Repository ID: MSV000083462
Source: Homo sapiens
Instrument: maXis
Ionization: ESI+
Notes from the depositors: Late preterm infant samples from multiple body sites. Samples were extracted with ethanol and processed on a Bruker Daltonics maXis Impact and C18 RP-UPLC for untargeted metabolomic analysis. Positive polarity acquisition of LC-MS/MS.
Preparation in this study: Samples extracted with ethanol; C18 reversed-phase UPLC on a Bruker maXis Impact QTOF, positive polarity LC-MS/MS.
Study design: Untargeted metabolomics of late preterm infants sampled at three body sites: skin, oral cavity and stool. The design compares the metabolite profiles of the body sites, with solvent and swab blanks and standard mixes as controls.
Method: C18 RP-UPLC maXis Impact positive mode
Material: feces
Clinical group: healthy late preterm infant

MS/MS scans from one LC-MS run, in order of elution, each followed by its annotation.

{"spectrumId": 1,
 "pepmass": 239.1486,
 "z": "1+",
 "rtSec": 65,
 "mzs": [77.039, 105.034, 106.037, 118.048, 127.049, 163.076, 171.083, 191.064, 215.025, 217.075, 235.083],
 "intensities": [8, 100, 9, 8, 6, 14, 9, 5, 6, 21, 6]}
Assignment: Composition C10H23O6+; not identified further. Another ion of the same compound would help confirm this.
Annotated peaks: 77.039: C6H5+ (loss of C4H18O6) | 105.034: C7H5O+ (loss of C3H18O5)

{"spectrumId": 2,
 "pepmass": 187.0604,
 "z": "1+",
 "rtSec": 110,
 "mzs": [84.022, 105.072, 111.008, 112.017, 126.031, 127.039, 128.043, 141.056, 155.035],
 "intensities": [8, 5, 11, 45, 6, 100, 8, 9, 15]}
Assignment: Ion C8H11O5+, likely [M+H]+ of C8H10O5; structure open.
Annotated peaks: 111.008: C5H3O3+ (loss of C3H8O2) | 127.039: C6H7O3+ (loss of C2H4O2) | 141.056: C7H9O3+ (loss of CH2O2) | 155.035: C7H7O4+ (loss of CH4O)
Structure candidates for C8H10O5 [M+H]+, most likely first: COC1=CC(=O)C(OC)(OC)C1=O (in silico), p=0.07 | methyl 3,4-dimethoxyfuran-2-carboxylate, COC(=O)c1occ(OC)c1OC, p=0.06 | Kjellmanianone, COC(=O)C1(O)CC(OC)=CC1=O, p=0.05 | COC1=CC(=O)C(O)C(OC)C1=O (in silico), p=0.03 | something else, p=0.79

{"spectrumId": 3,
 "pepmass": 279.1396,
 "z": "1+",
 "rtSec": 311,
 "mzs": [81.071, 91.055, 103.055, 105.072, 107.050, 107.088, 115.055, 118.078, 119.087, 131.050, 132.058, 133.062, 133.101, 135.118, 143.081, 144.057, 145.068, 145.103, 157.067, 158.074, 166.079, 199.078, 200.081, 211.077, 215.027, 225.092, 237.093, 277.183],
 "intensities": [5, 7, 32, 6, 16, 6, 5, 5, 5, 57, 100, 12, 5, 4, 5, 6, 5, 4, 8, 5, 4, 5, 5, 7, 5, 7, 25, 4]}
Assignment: Composition C19H19O2+; not identified further.
Annotated peaks: 81.071: C6H9+ (loss of C13H10O2) | 91.055: C7H7+ (loss of C12H12O2) | 103.055: C8H7+ (loss of C11H12O2) | 105.072: C8H9+ (loss of C11H10O2) | 107.050: C7H7O+ (loss of C12H12O) | 115.055: C9H7+ (loss of C10H12O2) | 119.087: C9H11+ (loss of C10H8O2) | 131.050: C9H7O+ (loss of C10H12O) | 133.101: C10H13+ (loss of C9H6O2) | 145.103: C11H13+ (loss of C8H6O2) | 199.078: C13H11O2+ (loss of C6H8) | 211.077: C14H11O2+ (loss of C5H8) | 225.092: C15H13O2+ (loss of C4H6) | 237.093: C16H13O2+ (loss of C3H6)
Structure candidates, most likely first: Oc1ccc2cc1Oc1ccc(cc1)CCC=CC=CC2 as [M+H]+, p=0.21 | Oc1ccc2cc1Oc1ccc(cc1)CCC=CC(O)CC2 as [M+H-H2O]+, p=0.03 | something else, p=0.76

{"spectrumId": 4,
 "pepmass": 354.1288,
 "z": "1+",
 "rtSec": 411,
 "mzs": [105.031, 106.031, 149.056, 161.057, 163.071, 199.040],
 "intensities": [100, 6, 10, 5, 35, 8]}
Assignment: Composition C18H21NNaO5+; not identified further. Another ion of the same compound would help confirm this.
Annotated peaks: 105.031: C5H6NaO+ | 149.056: C7H10NaO2+ | 161.057: C8H10NaO2+ (loss of C10H11NO3) | 199.040: C12H7O3+ (loss of C6H14NNaO2)

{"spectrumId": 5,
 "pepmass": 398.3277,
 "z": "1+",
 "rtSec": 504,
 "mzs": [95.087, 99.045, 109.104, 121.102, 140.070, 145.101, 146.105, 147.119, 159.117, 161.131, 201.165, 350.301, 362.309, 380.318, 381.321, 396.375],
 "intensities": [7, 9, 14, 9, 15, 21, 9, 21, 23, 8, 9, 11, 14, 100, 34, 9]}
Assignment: Ion formula probably C23H44NO4+.
Annotated peaks: 95.087: C7H11+ | 99.045: C5H7O2+ | 121.102: C9H13+ | 140.070: C7H10NO2+ | 145.101: C11H13+ | 159.117: C12H15+ | 161.131: C12H17+ | 201.165: C15H21+ (loss of C8H23NO4) | 362.309: C23H40NO2+ (loss of 2 H2O) | 380.318: C23H42NO3+ (loss of H2O)
